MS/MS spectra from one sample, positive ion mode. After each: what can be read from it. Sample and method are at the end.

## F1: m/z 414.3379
{"data": [[112.0760, 229, "C6H10NO+"], [121.1045, 41], [161.1333, 67, "C12H17+"], [164.1077, 61, "C10H14NO+"], [178.1234, 44, "C11H16NO+"], [273.2193, 62], [290.1027, 83], [394.3124, 55], [412.3198, 103], [414.3382, 1000, "C27H44NO2+ precursor"]]}
Call: Ion formula C27H44NO2+; adduct and structure open. Likely class: Steroids and steroid derivatives. (p = 0.98). RT 302 s.
Chance of each structure for C27H43NO2 [M+H]+: Solasodine, CC1CCC2(NC1)OC1CC3C4CC=C5CC(O)CCC5(C)C4CCC3(C)C1C2C 11% | CC(CC1CCN(C)C1=O)C1CCC2C3CC=C4CC(O)CCC4(C)C3CCC12C 7% | CC(CN1CCCC(=O)C1)C1CCC2C3CC=C4CC(O)CCC4(C)C3CCC12C 6% | CC(CN1CCC(=O)CC1)C1CCC2C3CC=C4CC(O)CCC4(C)C3CCC12C 4% | CC(C)CCCC(C)C1CCC2C3CC(=O)C4=CC(=NO)CCC4(C)C3CCC12C 4% | something else 68%

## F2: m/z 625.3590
{"data": [[343.1661, 111, "C19H23N2O4+"], [344.1734, 269, "C16H26NO7+"], [466.2346, 137, "C26H32N3O5+ (C8H17NO2 lost)"], [467.2410, 98], [468.2503, 1000, "C26H34N3O5+ (C8H15NO2 lost)"], [469.2540, 340], [593.3337, 691, "C33H45N4O6+ (CH4O lost)"], [594.3369, 294], [622.0291, 413], [623.0316, 111]]}
Call: C34H49N4O7+; most likely C34H48N4O7 as [M+H]+. No structure assigned. Likely class: Tetrapyrroles and derivatives. (p = 0.94). RT 276 s.

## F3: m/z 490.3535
{"data": [[135.0812, 351, "C9H11O+"], [149.0969, 130, "C10H13O+"], [161.1333, 251, "C12H17+"], [255.2120, 252, "C19H27+"], [273.2225, 1000, "C19H29O+"], [274.2256, 225], [383.2952, 114, "C26H39O2+ (C3H9NO3 lost)"], [412.3219, 423, "C27H42NO2+ (C2H6O3 lost)"], [413.3247, 133], [443.3160, 303, "C28H43O4+ (CH5NO lost)"]]}
Call: C29H48NO5+; most likely C29H47NO5 as [M+H]+. No structure assigned. Likely class: Steroids and steroid derivatives. (p = 0.95). RT 298 s.
Chance of each structure for C29H47NO5 [M+H]+: CC(=O)OC1CC(CO)CNC12OC1CC3C4CCC5CC(O)CCC5(C)C4CCC3(C)C1C2C (in silico) 10% | something else 90%

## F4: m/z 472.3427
{"data": [[135.0811, 342, "C9H11O+"], [147.1190, 148], [149.0961, 170, "C10H13O+"], [161.1345, 427, "C12H17+"], [255.2119, 445, "C19H27+"], [273.2226, 1000, "C19H29O+ (C10H17NO3 lost)"], [274.2257, 222], [412.3224, 605, "C27H42NO2+ (C2H4O2 lost)"], [413.3223, 157], [443.3156, 194]]}
Call: Ion formula C29H46NO4+; adduct and structure open. (p = 0.95). RT 299 s.

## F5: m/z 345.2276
{"data": [[93.0706, 329, "C7H9+"], [109.1030, 289], [121.1015, 970, "C9H13+"], [139.1126, 550, "C9H15O+"], [145.1012, 363, "C11H13+"], [147.1167, 286], [193.1230, 356], [203.1283, 276, "C10H19O4+ (C8H14O2 lost)"], [273.1857, 652, "C18H25O2+ (H8O4 lost)"], [291.1964, 1000, "C18H27O3+ (3 H2O lost)"]]}
Call: C18H33O6+; most likely C18H32O6 as [M+H]+. No structure assigned. (p = 0.95). RT 295 s.
Chance of each structure for C18H32O6 [M+H]+: delta14-9-PhytoF, CCC(O)C=CC(O)C1CC(O)C(CCCCCCCC(=O)O)O1 13% | FA 18:2+4O, CCC(O)C1CC(O)C(C=CC(O)CCCCCCCC(=O)O)O1 8% | delta10-13-PhytoF, CCC1OC(C(O)C=CC(O)CCCCCCCC(=O)O)CC1O 6% | delta14-10-PhytoF, CCC(O)C=CC1OC(C(O)CCCCCCCC(=O)O)CC1O 4% | something else 69%

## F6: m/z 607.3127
{"data": [[180.1033, 186, "C10H14NO2+"], [301.1559, 99, "C17H21N2O3+"], [303.1709, 131, "C17H23N2O3+"], [315.1354, 170, "C17H19N2O4+"], [316.1379, 29], [317.1506, 1000, "C17H21N2O4+"], [318.1538, 167], [330.0991, 24], [345.1458, 25], [482.2299, 90, "C26H32N3O6+ (C7H11NO lost)"]]}
Call: C33H43N4O7+; most likely C33H42N4O7 as [M+H]+. No structure assigned. Likely class: Tetrapyrroles and derivatives. (p = 0.99). RT 291 s.
Chance of each structure for C33H42N4O7 [M+H]+: C=CC1=C(C)C(Cc2[nH]c(Cc3[nH]c(C=C4NC(=O)C(C)C4CC)c(C)c3CCC(=O)O)c(CC(O)C(=O)O)c2C)NC1=O 8% | C=CC1=C(C)C(Cc2[nH]c(Cc3[nH]c(C=C4NC(=O)C(C)C4CCO)c(C)c3CCC(=O)O)c(CCC(=O)O)c2C)NC1=O 4% | C=CC1=C(C)C(Cc2[nH]c(Cc3[nH]c(C=C4NC(=O)C(C)C4C(C)O)c(C)c3CCC(=O)O)c(CCC(=O)O)c2C)NC1=O 4% | CC=C1C(=O)NC(Cc2[nH]c(Cc3[nH]c(C=C4NC(=O)C(C)C4CC)c(C)c3CCC(=O)O)c(CCC(=O)O)c2C)C1=CO 3% | something else 81%

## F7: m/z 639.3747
{"data": [[301.1556, 96, "C17H21N2O3+"], [329.1507, 57, "C18H21N2O4+"], [343.1662, 120, "C19H23N2O4+"], [344.1741, 316, "C16H26NO7+"], [345.1773, 70], [468.2503, 1000, "C26H34N3O5+ (C9H17NO2 lost)"], [469.2538, 325], [593.3336, 805, "C33H45N4O6+ (C2H6O lost)"], [594.3366, 321], [595.3390, 61]]}
Call: C35H51N4O7+; most likely C35H50N4O7 as [M+H]+. No structure assigned. Likely class: Tetrapyrroles and derivatives. (p = 0.93). RT 288 s.

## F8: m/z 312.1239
{"data": [[107.0500, 1000, "C7H7O+"], [118.0650, 155, "C8H8N+ (C10H10O4 lost)"], [130.0666, 226, "C9H8N+ (C9H10O4 lost)"], [144.0842, 83], [146.0607, 182, "C9H8NO+ (C9H10O3 lost)"], [149.0616, 118, "C9H9O2+ (C9H9NO2 lost)"], [160.0774, 300, "C10H10NO+ (C8H8O3 lost)"], [170.0604, 95, "C11H8NO+ (C7H10O3 lost)"], [188.0714, 255, "C11H10NO2+ (C7H8O2 lost)"], [206.0823, 234, "C11H12NO3+ (C7H6O lost)"]]}
Call: Ion formula C18H18NO4+; adduct and structure open. (p = 1.00). RT 292 s.

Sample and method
Source given for the study: food metagenome
Instrument: maXis
Preparation in this study: Standard ethanol extraction of food; C18 reversed-phase UHPLC, Bruker maXis Impact, positive polarity LC-MS/MS.
Sample metadata: method: C18 RP-UHPLC, positive polarity, maXis Impact; material: food; extract: ethanol
Dataset: GFOP - Food - Plate9 complex
